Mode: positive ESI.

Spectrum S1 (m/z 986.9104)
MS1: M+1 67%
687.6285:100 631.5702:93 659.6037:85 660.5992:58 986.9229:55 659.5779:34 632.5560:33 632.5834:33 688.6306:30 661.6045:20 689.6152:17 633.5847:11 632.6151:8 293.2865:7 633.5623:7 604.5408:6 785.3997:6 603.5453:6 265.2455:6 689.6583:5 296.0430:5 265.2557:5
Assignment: The ion is C63H120NO6+. Class: Glycerolipids. Confidence 0.98. It comes off at 619 s. CE 20.
Fragment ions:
- m/z 986.9229 C63H120NO6+ precursor
- m/z 689.6152 C44H81O5+
- m/z 687.6285 C45H83O4+
- m/z 660.5992 C42H78NO4+
- m/z 632.5834 C37H78NO6+
- m/z 632.5560 C40H74NO4+
- m/z 631.5702 C41H75O4+
- m/z 293.2865 C20H37O+
- m/z 265.2557 C18H33O+

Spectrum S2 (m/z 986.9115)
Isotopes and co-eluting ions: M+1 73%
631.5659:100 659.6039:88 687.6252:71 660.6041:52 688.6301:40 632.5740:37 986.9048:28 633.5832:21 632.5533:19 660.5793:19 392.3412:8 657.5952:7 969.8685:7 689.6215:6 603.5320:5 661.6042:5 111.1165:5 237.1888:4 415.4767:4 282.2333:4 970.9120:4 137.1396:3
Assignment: The ion is C63H120NO6+. Class: Glycerolipids. Confidence 0.99. It comes off at 619 s. CE 20.
Fragment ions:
- m/z 986.9048 C63H120NO6+ precursor
- m/z 688.6301 C44H82NO4+
- m/z 687.6252 C45H83O4+
- m/z 657.5952 C40H81O6+
- m/z 633.5832 C41H77O4+
- m/z 631.5659 C41H75O4+
- m/z 603.5320 C39H71O4+
- m/z 392.3412 C21H46NO5+
- m/z 111.1165 C8H15+

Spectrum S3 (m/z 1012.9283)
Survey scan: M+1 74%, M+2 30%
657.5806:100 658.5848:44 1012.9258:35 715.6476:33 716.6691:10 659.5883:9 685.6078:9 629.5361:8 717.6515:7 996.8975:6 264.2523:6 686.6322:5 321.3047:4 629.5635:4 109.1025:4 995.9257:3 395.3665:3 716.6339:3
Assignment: The ion is C65H122NO6+. Class: Glycerolipids. Confidence 0.99. It comes off at 623 s. CE 20.
Fragment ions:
- m/z 1012.9258 C65H122NO6+ precursor
- m/z 996.8975 C64H118NO6+ loss of CH4
- m/z 686.6322 C41H84NO6+
- m/z 685.6078 C45H81O4+
- m/z 657.5806 C43H77O4+

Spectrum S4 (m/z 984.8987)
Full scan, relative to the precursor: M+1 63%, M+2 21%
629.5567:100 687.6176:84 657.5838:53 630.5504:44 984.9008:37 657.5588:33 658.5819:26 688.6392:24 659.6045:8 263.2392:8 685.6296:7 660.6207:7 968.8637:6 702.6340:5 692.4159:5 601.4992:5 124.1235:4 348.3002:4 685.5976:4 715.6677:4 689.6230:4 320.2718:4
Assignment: The ion is C63H118NO6+. Class: Glycerolipids. Confidence 0.99. It comes off at 599 s. CE 20.
Fragment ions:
- m/z 984.9008 C63H118NO6+ precursor
- m/z 968.8637 C62H114NO6+ loss of CH4
- m/z 702.6340 C45H84NO4+
- m/z 688.6392 C41H86NO6+
- m/z 685.6296 C42H85O6+
- m/z 660.6207 C39H82NO6+
- m/z 658.5819 C42H76NO4+
- m/z 657.5838 C43H77O4+
- m/z 630.5504 C40H72NO4+
- m/z 263.2392 C18H31O+

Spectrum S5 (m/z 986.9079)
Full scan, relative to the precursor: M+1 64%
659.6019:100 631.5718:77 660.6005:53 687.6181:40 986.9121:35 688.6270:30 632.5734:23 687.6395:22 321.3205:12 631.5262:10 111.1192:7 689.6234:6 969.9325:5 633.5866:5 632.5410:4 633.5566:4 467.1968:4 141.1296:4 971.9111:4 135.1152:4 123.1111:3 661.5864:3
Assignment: The ion is C63H120NO6+. Class: Glycerolipids. Confidence 0.98. It comes off at 617 s. CE 20.
Fragment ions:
- m/z 986.9121 C63H120NO6+ precursor
- m/z 688.6270 C44H82NO4+
- m/z 660.6005 C42H78NO4+
- m/z 659.6019 C43H79O4+
- m/z 633.5866 C41H77O4+
- m/z 631.5718 C41H75O4+
- m/z 631.5262 C40H71O5+

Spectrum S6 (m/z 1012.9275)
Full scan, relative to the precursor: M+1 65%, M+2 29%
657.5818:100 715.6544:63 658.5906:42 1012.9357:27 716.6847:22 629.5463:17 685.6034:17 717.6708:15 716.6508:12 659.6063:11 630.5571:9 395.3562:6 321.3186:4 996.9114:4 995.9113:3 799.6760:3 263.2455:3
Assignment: The ion is C65H122NO6+. Class: Glycerolipids. Confidence 0.99. It comes off at 624 s. CE 20.
Fragment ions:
- m/z 1012.9357 C65H122NO6+ precursor
- m/z 717.6708 C47H89O4+
- m/z 716.6508 C46H86NO4+
- m/z 715.6544 C47H87O4+
- m/z 657.5818 C43H77O4+
- m/z 629.5463 C41H73O4+
- m/z 321.3186 C22H41O+

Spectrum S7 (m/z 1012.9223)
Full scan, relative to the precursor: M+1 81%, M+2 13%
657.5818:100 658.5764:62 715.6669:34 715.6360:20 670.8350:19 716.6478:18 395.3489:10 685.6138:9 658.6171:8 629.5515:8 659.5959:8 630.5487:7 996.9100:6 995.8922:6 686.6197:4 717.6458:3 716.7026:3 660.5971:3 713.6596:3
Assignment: The ion is C65H122NO6+. Class: Glycerolipids. Confidence 0.99. It comes off at 622 s. CE 20.
Fragment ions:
- m/z 995.8922 C65H119O6+ loss of NH3
- m/z 716.6478 C46H86NO4+
- m/z 685.6138 C45H81O4+
- m/z 659.5959 C43H79O4+
- m/z 658.6171 C43H80NO3+
- m/z 658.5764 C42H76NO4+
- m/z 657.5818 C43H77O4+
- m/z 630.5487 C40H72NO4+
- m/z 629.5515 C41H73O4+
- m/z 395.3489 C25H47O3+

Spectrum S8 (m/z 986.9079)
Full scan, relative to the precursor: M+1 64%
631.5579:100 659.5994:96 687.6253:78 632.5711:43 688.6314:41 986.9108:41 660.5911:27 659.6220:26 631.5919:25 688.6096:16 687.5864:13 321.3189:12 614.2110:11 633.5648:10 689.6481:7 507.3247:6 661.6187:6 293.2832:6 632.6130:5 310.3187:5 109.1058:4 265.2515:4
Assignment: The ion is C63H120NO6+. Class: Glycerolipids. Confidence 0.98. It comes off at 617 s. CE 20.
Fragment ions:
- m/z 986.9108 C63H120NO6+ precursor
- m/z 689.6481 C45H85O4+
- m/z 688.6314 C44H82NO4+
- m/z 687.6253 C45H83O4+
- m/z 687.5864 C44H79O5+
- m/z 661.6187 C43H81O4+
- m/z 660.5911 C42H78NO4+
- m/z 659.6220 C40H83O6+
- m/z 659.5994 C43H79O4+
- m/z 631.5919 C38H79O6+
- m/z 321.3189 C22H41O+
- m/z 293.2832 C20H37O+
- m/z 265.2515 C18H33O+

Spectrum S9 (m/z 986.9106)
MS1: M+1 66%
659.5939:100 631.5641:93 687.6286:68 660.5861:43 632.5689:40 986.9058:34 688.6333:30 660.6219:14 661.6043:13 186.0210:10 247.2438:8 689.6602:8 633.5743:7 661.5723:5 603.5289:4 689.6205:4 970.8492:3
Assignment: The ion is C63H120NO6+. Class: Glycerolipids. Confidence 0.98. It comes off at 618 s. CE 20.
Fragment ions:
- m/z 986.9058 C63H120NO6+ precursor
- m/z 687.6286 C45H83O4+
- m/z 661.5723 C42H77O5+
- m/z 660.6219 C43H82NO3+
- m/z 660.5861 C42H78NO4+
- m/z 659.5939 C43H79O4+
- m/z 631.5641 C41H75O4+
- m/z 603.5289 C39H71O4+
- m/z 247.2438 C18H31+

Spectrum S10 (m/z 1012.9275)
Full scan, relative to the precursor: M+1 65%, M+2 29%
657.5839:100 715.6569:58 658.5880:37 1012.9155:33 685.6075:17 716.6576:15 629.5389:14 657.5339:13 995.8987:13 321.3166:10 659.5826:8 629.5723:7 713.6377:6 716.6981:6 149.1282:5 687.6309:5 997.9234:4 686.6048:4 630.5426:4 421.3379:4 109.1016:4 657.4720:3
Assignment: Lipid: TG 62:4 (C65H118O6, [M+NH4]+). It comes off at 624 s. CE 20.
Fragment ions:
- m/z 1012.9155 C65H122NO6+ precursor
- m/z 995.8987 C65H119O6+ loss of NH3
- m/z 716.6981 C47H90NO3+
- m/z 715.6569 C47H87O4+
- m/z 713.6377 C47H85O4+
- m/z 687.6309 C45H83O4+
- m/z 686.6048 C44H80NO4+
- m/z 685.6075 C45H81O4+
- m/z 657.5839 C43H77O4+
- m/z 629.5723 C38H77O6+
- m/z 321.3166 C22H41O+

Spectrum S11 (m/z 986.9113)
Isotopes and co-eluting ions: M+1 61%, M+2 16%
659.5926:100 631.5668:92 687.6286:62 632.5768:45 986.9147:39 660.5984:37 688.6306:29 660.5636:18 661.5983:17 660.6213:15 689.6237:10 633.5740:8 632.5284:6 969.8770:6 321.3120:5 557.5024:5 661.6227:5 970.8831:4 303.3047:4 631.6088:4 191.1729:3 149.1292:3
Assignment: The ion is C63H120NO6+. Class: Glycerolipids. Confidence 0.98. It comes off at 617 s. CE 20.
Fragment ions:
- m/z 986.9147 C63H120NO6+ precursor
- m/z 969.8770 C63H117O6+ loss of NH3
- m/z 687.6286 C45H83O4+
- m/z 660.5636 C41H74NO5+
- m/z 659.5926 C43H79O4+
- m/z 632.5768 C37H78NO6+
- m/z 632.5284 C39H70NO5+
- m/z 631.5668 C41H75O4+
- m/z 321.3120 C22H41O+

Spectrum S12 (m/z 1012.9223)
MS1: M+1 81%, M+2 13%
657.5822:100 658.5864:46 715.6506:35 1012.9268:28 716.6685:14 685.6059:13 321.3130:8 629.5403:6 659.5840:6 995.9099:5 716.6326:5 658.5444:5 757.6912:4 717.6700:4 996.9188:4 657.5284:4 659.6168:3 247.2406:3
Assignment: The ion is C65H122NO6+. Class: Glycerolipids. Confidence 0.99. It comes off at 622 s. CE 20.
Fragment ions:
- m/z 1012.9268 C65H122NO6+ precursor
- m/z 995.9099 C65H119O6+ loss of NH3
- m/z 685.6059 C45H81O4+
- m/z 658.5444 C41H72NO5+
- m/z 657.5822 C43H77O4+
- m/z 321.3130 C22H41O+

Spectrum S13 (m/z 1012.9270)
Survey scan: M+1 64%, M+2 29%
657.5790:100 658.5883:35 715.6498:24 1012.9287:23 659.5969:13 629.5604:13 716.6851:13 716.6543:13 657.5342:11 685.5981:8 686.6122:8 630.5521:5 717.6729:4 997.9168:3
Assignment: The ion is C65H122NO6+. Confidence 0.99. It comes off at 624 s. CE 20.
Fragment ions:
- m/z 1012.9287 C65H122NO6+ precursor
- m/z 717.6729 C47H89O4+
- m/z 716.6851 C47H90NO3+
- m/z 716.6543 C46H86NO4+
- m/z 686.6122 C44H80NO4+
- m/z 659.5969 C43H79O4+
- m/z 657.5790 C43H77O4+
- m/z 630.5521 C40H72NO4+

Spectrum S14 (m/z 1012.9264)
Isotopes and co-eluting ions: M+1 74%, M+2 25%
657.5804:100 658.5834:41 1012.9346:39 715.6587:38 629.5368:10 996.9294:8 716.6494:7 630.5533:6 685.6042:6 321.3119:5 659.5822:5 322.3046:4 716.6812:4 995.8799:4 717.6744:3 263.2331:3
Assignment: The ion is C65H122NO6+. Class: Glycerolipids. Confidence 0.99. It comes off at 623 s. CE 20.
Fragment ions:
- m/z 1012.9346 C65H122NO6+ precursor
- m/z 716.6494 C46H86NO4+
- m/z 715.6587 C47H87O4+
- m/z 657.5804 C43H77O4+
- m/z 321.3119 C22H41O+

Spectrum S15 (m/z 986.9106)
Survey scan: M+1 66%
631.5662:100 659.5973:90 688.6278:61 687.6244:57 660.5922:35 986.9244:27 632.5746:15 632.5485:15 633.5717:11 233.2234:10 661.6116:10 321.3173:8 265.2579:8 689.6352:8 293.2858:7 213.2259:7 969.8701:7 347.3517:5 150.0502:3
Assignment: The ion is C63H120NO6+. Class: Glycerolipids. Confidence 0.99. It comes off at 618 s. CE 20.
Fragment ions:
- m/z 688.6278 C44H82NO4+
- m/z 687.6244 C45H83O4+
- m/z 661.6116 C43H81O4+
- m/z 660.5922 C42H78NO4+
- m/z 659.5973 C43H79O4+
- m/z 631.5662 C41H75O4+
- m/z 321.3173 C22H41O+
- m/z 293.2858 C20H37O+

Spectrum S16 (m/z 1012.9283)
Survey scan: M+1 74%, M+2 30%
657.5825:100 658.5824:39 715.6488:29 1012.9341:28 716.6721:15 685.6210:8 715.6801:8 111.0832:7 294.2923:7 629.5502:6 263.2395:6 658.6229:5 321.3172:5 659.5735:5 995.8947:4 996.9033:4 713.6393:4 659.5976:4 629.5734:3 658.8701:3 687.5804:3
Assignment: The ion is C65H122NO6+. Class: Glycerolipids. Confidence 0.99. It comes off at 623 s. CE 20.
Fragment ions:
- m/z 1012.9341 C65H122NO6+ precursor
- m/z 996.9033 C64H118NO6+ loss of CH4
- m/z 995.8947 C65H119O6+ loss of NH3
- m/z 716.6721 C43H90NO6+
- m/z 715.6801 C44H91O6+
- m/z 658.5824 C42H76NO4+
- m/z 657.5825 C43H77O4+
- m/z 629.5502 C41H73O4+
- m/z 321.3172 C22H41O+
- m/z 263.2395 C18H31O+

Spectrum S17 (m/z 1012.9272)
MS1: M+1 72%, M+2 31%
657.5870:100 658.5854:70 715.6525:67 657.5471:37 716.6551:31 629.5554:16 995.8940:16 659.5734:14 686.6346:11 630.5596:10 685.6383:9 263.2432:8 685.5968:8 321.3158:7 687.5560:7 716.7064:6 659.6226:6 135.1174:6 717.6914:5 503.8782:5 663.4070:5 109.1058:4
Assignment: The ion is C65H122NO6+. Class: Glycerolipids. Confidence 0.98. It comes off at 625 s. CE 20.
Fragment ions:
- m/z 995.8940 C65H119O6+ loss of NH3
- m/z 715.6525 C47H87O4+
- m/z 687.5560 C43H75O6+
- m/z 686.6346 C41H84NO6+
- m/z 685.6383 C42H85O6+
- m/z 659.6226 C40H83O6+
- m/z 657.5870 C43H77O4+
- m/z 657.5471 C42H73O5+
- m/z 629.5554 C41H73O4+
- m/z 321.3158 C22H41O+
- m/z 135.1174 C10H15+

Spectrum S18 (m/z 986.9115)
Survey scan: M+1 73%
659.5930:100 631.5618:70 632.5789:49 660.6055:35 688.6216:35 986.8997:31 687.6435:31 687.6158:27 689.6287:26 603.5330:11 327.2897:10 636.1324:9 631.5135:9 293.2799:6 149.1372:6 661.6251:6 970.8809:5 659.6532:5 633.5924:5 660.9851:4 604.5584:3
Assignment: The ion is C63H120NO6+. Confidence 0.98. It comes off at 619 s. CE 20.
Fragment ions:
- m/z 986.8997 C63H120NO6+ precursor
- m/z 970.8809 C62H116NO6+ loss of CH4
- m/z 688.6216 C44H82NO4+
- m/z 687.6435 C42H87O6+
- m/z 659.5930 C43H79O4+
- m/z 632.5789 C37H78NO6+
- m/z 631.5618 C41H75O4+
- m/z 603.5330 C39H71O4+
- m/z 327.2897 C20H39O3+

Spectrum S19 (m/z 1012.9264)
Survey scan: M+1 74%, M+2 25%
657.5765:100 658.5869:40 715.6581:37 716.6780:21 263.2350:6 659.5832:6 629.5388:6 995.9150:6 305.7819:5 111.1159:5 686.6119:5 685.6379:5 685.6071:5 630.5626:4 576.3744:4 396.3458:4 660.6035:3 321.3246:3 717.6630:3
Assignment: The ion is C65H122NO6+. Class: Glycerolipids. Confidence 0.99. It comes off at 623 s. CE 20.
Fragment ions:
- m/z 716.6780 C43H90NO6+
- m/z 715.6581 C47H87O4+
- m/z 686.6119 C44H80NO4+
- m/z 685.6379 C42H85O6+
- m/z 685.6071 C45H81O4+
- m/z 657.5765 C43H77O4+
- m/z 630.5626 C37H76NO6+
- m/z 263.2350 C18H31O+
- m/z 111.1159 C8H15+

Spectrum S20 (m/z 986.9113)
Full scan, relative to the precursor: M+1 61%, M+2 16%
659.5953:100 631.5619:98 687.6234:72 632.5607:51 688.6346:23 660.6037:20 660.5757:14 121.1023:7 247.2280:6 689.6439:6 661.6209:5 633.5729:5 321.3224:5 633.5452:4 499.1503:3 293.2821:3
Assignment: The ion is C63H120NO6+. Class: Glycerolipids. Confidence 0.99. It comes off at 617 s. CE 20.
Fragment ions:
- m/z 689.6439 C45H85O4+
- m/z 687.6234 C45H83O4+
- m/z 661.6209 C43H81O4+
- m/z 659.5953 C43H79O4+
- m/z 632.5607 C40H74NO4+
- m/z 631.5619 C41H75O4+
- m/z 247.2280 C14H31O3+
- m/z 121.1023 C9H13+

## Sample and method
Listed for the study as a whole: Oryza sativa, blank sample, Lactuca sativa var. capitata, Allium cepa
MS platform: Waters Xevo G2 Q-Tof
Sample: organism: Houttuynia cordata; tissue: shoot system
Data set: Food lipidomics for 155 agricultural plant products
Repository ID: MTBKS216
